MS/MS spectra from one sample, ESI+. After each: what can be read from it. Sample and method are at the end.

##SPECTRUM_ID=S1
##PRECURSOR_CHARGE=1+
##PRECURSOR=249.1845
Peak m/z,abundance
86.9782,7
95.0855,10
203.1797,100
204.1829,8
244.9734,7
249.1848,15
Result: The ion is C16H25O2+. Elutes at 7.5 min.
Fragment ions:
95.0855 = C7H11+
203.1797 = C15H23+ (loss of CH2O2)
249.1848 = precursor

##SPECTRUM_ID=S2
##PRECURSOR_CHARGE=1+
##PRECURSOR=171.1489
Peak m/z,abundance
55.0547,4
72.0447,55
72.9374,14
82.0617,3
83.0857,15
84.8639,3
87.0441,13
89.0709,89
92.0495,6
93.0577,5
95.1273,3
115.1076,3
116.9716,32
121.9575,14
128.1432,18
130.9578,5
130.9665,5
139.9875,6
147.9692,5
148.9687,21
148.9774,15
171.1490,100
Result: Likely formula C9H18N2O ([M+H]+, ion C9H19N2O+). Elutes at 8.8 min.
Fragment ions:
55.0547 = C4H7+
72.0447 = C3H6NO+ (loss of C6H13N)
83.0857 = C6H11+ (loss of C3H8N2O)
89.0709 = C3H9N2O+ (loss of C6H10)
92.0495 = C6H6N+ (loss of C3H13NO)
128.1432 = C8H18N+ (loss of HNCO)
171.1490 = precursor
Structure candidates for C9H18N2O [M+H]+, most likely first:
3-Cyclohexyl-1,1-dimethylurea, CN(C)C(=O)NC1CCCCC1: 31%
other: 69%

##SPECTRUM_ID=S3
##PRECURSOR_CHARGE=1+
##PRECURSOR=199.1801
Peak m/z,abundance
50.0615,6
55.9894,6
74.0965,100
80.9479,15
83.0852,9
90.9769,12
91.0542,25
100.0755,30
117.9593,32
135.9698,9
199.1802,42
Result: Likely formula C11H22N2O ([M+H]+, ion C11H23N2O+). Class: Organic carbonic acids and derivatives. Elutes at 8.2 min.
Fragment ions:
74.0965 = C4H12N+
83.0852 = C6H11+
91.0542 = C7H7+
100.0755 = C5H10NO+ (loss of C6H13N)
199.1802 = precursor
Structure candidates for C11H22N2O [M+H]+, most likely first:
3-cyclohexyl-1,1-diethylurea, CCN(CC)C(=O)NC1CCCCC1: 27%
other: 73%

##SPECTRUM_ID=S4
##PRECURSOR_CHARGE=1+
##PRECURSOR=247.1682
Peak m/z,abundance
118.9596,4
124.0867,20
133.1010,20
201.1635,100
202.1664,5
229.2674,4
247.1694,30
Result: Likely formula C16H22O2 ([M+H]+, ion C16H23O2+). Elutes at 7.6 min.
Fragment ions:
133.1010 = C10H13+
201.1635 = C15H21+ (loss of CH2O2)
247.1694 = precursor
Structure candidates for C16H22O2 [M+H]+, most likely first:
2-[4-[(1R,2R)-2-methylcyclohexyl]phenyl]propanoic acid, CC(C(=O)O)c1ccc(C2CCCCC2C)cc1: 12%
other: 88%

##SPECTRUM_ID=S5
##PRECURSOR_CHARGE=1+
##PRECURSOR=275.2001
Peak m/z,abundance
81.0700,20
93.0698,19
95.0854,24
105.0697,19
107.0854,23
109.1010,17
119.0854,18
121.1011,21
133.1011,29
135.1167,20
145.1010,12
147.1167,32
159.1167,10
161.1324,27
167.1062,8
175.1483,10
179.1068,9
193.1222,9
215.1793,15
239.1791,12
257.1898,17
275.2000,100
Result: The ion is C18H27O2+. Class: Fatty Acyls. Elutes at 5.7 min.
Fragment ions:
81.0700 = C6H9+
93.0698 = C7H9+
95.0854 = C7H11+
105.0697 = C8H9+
107.0854 = C8H11+
109.1010 = C8H13+
119.0854 = C9H11+
121.1011 = C9H13+
133.1011 = C10H13+
135.1167 = C10H15+
145.1010 = C11H13+
147.1167 = C11H15+
159.1167 = C12H15+
161.1324 = C12H17+
167.1062 = C10H15O2+
175.1483 = C13H19+
179.1068 = C11H15O2+ (loss of C7H12)
193.1222 = C12H17O2+ (loss of C6H10)
215.1793 = C16H23+ (loss of C2H4O2)
239.1791 = C18H23+ (loss of 2 H2O)
257.1898 = C18H25O+ (loss of H2O)
275.2000 = precursor

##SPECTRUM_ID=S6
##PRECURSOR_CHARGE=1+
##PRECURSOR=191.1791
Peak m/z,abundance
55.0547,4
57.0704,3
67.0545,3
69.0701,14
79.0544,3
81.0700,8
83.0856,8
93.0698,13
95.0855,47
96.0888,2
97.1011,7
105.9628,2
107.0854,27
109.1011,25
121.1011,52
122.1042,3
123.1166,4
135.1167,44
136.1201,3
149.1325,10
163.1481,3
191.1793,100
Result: The ion is C14H23+. Elutes at 7.7 min.
Fragment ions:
55.0547 = C4H7+
57.0704 = C4H9+
67.0545 = C5H7+
69.0701 = C5H9+
79.0544 = C6H7+
81.0700 = C6H9+
83.0856 = C6H11+
93.0698 = C7H9+ (loss of C7H14)
95.0855 = C7H11+ (loss of C7H12)
97.1011 = C7H13+ (loss of C7H10)
107.0854 = C8H11+ (loss of C6H12)
109.1011 = C8H13+ (loss of C6H10)
121.1011 = C9H13+ (loss of C5H10)
123.1166 = C9H15+ (loss of C5H8)
135.1167 = C10H15+ (loss of C4H8)
149.1325 = C11H17+ (loss of C3H6)
163.1481 = C12H19+ (loss of C2H4)
191.1793 = precursor

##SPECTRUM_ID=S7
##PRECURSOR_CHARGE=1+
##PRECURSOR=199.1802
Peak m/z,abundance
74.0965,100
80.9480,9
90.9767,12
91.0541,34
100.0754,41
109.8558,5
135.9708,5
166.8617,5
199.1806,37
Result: Likely formula C11H22N2O ([M+H]+, ion C11H23N2O+). Class: Organic carbonic acids and derivatives. Elutes at 8.8 min.
Fragment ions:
74.0965 = C4H12N+
91.0541 = C7H7+
100.0754 = C5H10NO+ (loss of C6H13N)
199.1806 = precursor
Structure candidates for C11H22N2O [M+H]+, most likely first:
3-cyclohexyl-1,1-diethylurea, CCN(CC)C(=O)NC1CCCCC1: 27%
other: 73%

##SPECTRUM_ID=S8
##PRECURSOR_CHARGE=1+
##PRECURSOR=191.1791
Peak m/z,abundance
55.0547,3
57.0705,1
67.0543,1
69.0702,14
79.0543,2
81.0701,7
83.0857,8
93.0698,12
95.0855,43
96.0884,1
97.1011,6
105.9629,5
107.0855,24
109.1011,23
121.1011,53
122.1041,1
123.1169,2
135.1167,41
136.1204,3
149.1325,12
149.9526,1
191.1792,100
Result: The ion is C14H23+. Elutes at 7.5 min.
Fragment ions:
55.0547 = C4H7+
69.0702 = C5H9+
81.0701 = C6H9+
83.0857 = C6H11+
93.0698 = C7H9+ (loss of C7H14)
95.0855 = C7H11+ (loss of C7H12)
97.1011 = C7H13+ (loss of C7H10)
107.0855 = C8H11+ (loss of C6H12)
109.1011 = C8H13+ (loss of C6H10)
121.1011 = C9H13+ (loss of C5H10)
135.1167 = C10H15+ (loss of C4H8)
149.1325 = C11H17+ (loss of C3H6)
191.1792 = precursor

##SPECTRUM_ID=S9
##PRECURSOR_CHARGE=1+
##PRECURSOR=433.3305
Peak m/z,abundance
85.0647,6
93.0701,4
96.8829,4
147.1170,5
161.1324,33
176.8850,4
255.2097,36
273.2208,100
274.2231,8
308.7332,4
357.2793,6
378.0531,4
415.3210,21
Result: The ion is C27H45O4+. Elutes at 6.7 min.
Fragment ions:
85.0647 = C5H9O+
147.1170 = C11H15+
161.1324 = C12H17+
255.2097 = C19H27+
273.2208 = C19H29O+
357.2793 = C24H37O2+ (loss of C3H8O2)
415.3210 = C27H43O3+ (loss of H2O)

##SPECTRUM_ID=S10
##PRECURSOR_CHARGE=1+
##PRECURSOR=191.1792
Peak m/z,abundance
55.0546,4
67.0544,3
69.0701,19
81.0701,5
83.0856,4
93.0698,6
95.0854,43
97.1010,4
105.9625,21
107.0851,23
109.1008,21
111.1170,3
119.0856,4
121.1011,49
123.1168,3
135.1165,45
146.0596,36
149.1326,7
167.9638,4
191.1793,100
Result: The ion is C14H23+. Elutes at 5.9 min.
Fragment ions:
55.0546 = C4H7+
67.0544 = C5H7+
69.0701 = C5H9+
81.0701 = C6H9+
83.0856 = C6H11+
93.0698 = C7H9+ (loss of C7H14)
95.0854 = C7H11+ (loss of C7H12)
97.1010 = C7H13+ (loss of C7H10)
107.0851 = C8H11+ (loss of C6H12)
109.1008 = C8H13+ (loss of C6H10)
111.1170 = C8H15+ (loss of C6H8)
119.0856 = C9H11+ (loss of C5H12)
121.1011 = C9H13+ (loss of C5H10)
123.1168 = C9H15+ (loss of C5H8)
135.1165 = C10H15+ (loss of C4H8)
149.1326 = C11H17+ (loss of C3H6)
191.1793 = precursor

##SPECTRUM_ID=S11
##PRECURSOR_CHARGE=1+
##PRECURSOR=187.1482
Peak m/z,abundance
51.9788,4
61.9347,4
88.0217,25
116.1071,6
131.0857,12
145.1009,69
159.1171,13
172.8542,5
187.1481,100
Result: The ion is C14H19+. Elutes at 5.7 min.
Fragment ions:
131.0857 = C10H11+ (loss of C4H8)
145.1009 = C11H13+ (loss of C3H6)
159.1171 = C12H15+ (loss of C2H4)
187.1481 = precursor

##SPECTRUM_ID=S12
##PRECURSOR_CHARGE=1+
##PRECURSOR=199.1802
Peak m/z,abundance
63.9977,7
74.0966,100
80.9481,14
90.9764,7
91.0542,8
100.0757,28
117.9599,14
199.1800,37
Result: Likely formula C11H22N2O ([M+H]+, ion C11H23N2O+). Class: Organic carbonic acids and derivatives. Elutes at 9.2 min.
Fragment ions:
74.0966 = C4H12N+
91.0542 = C7H7+
100.0757 = C5H10NO+ (loss of C6H13N)
199.1800 = precursor
Structure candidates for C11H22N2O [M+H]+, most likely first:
3-cyclohexyl-1,1-diethylurea, CCN(CC)C(=O)NC1CCCCC1: 27%
other: 73%

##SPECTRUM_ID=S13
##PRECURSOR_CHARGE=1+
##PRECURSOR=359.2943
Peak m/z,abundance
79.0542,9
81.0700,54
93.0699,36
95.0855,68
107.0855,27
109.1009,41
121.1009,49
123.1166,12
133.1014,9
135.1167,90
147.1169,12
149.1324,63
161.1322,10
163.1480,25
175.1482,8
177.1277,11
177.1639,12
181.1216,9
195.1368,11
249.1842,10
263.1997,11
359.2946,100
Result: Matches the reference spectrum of Lithocholic acid. Formula C24H40O3, ion [M+H-H2O]+, structure O=C(O)CCC(C)C1CCC2C3CCC4CC(O)CCC4(C)C3CCC12C. Elutes at 6.6 min.
Fragment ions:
79.0542 = C6H7+
81.0700 = C6H9+
93.0699 = C7H9+
95.0855 = C7H11+
107.0855 = C8H11+
109.1009 = C8H13+
121.1009 = C9H13+
123.1166 = C9H15+
133.1014 = C10H13+
135.1167 = C10H15+
147.1169 = C11H15+
149.1324 = C11H17+
161.1322 = C12H17+
163.1480 = C12H19+
175.1482 = C13H19+
177.1277 = C12H17O+
177.1639 = C13H21+
181.1216 = C11H17O2+
195.1368 = C12H19O2+
249.1842 = C16H25O2+
263.1997 = C17H27O2+ (loss of C7H12)
359.2946 = precursor

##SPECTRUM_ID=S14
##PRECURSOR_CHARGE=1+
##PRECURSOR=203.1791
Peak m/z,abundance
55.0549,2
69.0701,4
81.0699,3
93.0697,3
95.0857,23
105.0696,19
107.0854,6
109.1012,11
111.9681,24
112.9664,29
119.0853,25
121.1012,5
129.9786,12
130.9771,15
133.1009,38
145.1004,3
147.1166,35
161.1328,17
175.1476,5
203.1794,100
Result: The ion is C15H23+. Elutes at 7.5 min.
Fragment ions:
55.0549 = C4H7+
69.0701 = C5H9+
81.0699 = C6H9+
93.0697 = C7H9+
95.0857 = C7H11+
105.0696 = C8H9+ (loss of C7H14)
107.0854 = C8H11+ (loss of C7H12)
109.1012 = C8H13+ (loss of C7H10)
119.0853 = C9H11+ (loss of C6H12)
121.1012 = C9H13+ (loss of C6H10)
133.1009 = C10H13+ (loss of C5H10)
145.1004 = C11H13+ (loss of C4H10)
147.1166 = C11H15+ (loss of C4H8)
161.1328 = C12H17+ (loss of C3H6)
175.1476 = C13H19+ (loss of C2H4)
203.1794 = precursor

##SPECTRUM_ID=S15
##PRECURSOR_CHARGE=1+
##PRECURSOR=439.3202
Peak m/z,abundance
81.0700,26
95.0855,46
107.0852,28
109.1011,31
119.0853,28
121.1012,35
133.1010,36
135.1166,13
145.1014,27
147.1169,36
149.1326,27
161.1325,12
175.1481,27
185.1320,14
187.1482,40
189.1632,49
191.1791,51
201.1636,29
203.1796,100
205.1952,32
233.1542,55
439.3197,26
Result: The ion is C29H43O3+. Elutes at 6.3 min.
Fragment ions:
81.0700 = C6H9+
95.0855 = C7H11+
107.0852 = C8H11+
109.1011 = C8H13+
119.0853 = C9H11+
121.1012 = C9H13+
133.1010 = C10H13+
135.1166 = C10H15+
145.1014 = C11H13+
147.1169 = C11H15+
149.1326 = C11H17+
161.1325 = C12H17+
175.1481 = C13H19+
185.1320 = C14H17+
187.1482 = C14H19+
189.1632 = C14H21+
191.1791 = C14H23+
201.1636 = C15H21+
203.1796 = C15H23+
205.1952 = C15H25+
233.1542 = C15H21O2+
439.3197 = precursor

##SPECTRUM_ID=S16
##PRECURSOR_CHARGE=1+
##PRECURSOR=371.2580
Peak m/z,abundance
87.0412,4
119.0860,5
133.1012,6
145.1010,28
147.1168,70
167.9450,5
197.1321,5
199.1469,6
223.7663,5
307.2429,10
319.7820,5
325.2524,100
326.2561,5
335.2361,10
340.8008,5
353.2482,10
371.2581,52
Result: The ion is C24H35O3+. Elutes at 5.5 min.
Fragment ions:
119.0860 = C9H11+
133.1012 = C10H13+
145.1010 = C11H13+
147.1168 = C11H15+
197.1321 = C15H17+
199.1469 = C15H19+
307.2429 = C23H31+ (loss of CH2O2 + H2O)
325.2524 = C23H33O+ (loss of CH2O2)
335.2361 = C24H31O+ (loss of 2 H2O)
353.2482 = C24H33O2+ (loss of H2O)
371.2581 = precursor

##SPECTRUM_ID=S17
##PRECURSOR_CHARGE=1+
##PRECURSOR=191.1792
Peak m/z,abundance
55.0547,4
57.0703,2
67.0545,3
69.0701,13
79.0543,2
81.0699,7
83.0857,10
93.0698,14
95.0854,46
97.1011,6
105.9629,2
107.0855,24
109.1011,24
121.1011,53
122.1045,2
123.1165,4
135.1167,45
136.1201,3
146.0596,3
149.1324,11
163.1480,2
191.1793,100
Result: The ion is C14H23+. Elutes at 5.6 min.
Fragment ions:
55.0547 = C4H7+
57.0703 = C4H9+
67.0545 = C5H7+
69.0701 = C5H9+
81.0699 = C6H9+
83.0857 = C6H11+
93.0698 = C7H9+ (loss of C7H14)
95.0854 = C7H11+ (loss of C7H12)
97.1011 = C7H13+ (loss of C7H10)
107.0855 = C8H11+ (loss of C6H12)
109.1011 = C8H13+ (loss of C6H10)
121.1011 = C9H13+ (loss of C5H10)
123.1165 = C9H15+ (loss of C5H8)
135.1167 = C10H15+ (loss of C4H8)
149.1324 = C11H17+ (loss of C3H6)
163.1480 = C12H19+ (loss of C2H4)
191.1793 = precursor

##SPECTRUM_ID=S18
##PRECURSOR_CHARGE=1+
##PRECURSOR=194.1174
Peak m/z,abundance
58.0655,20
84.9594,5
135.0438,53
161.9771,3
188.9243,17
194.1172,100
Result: Likely formula C11H15NO2 ([M+H]+, ion C11H16NO2+). Elutes at 12.4 min.
Fragment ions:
58.0655 = C3H8N+
135.0438 = C8H7O2+ (loss of C3H9N)
194.1172 = precursor
Structure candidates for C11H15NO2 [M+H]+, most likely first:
1,3-Benzodioxolylbutanamine, CCC(N)Cc1ccc2c(c1)OCO2: 10%
3-[[ethyl(methyl)amino]methyl]benzoic acid, CCN(C)Cc1cccc(C(=O)O)c1: 3%
CNC(C)Cc1cccc(C(=O)O)c1 (in silico): 3%
other: 84%

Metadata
Sample origin: Rattus
Mass spectrometer: Q Exactive
Preparation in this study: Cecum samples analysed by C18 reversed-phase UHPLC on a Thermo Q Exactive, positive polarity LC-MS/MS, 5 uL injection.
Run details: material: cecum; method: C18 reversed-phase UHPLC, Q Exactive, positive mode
Project: SEED - Rat Cecum
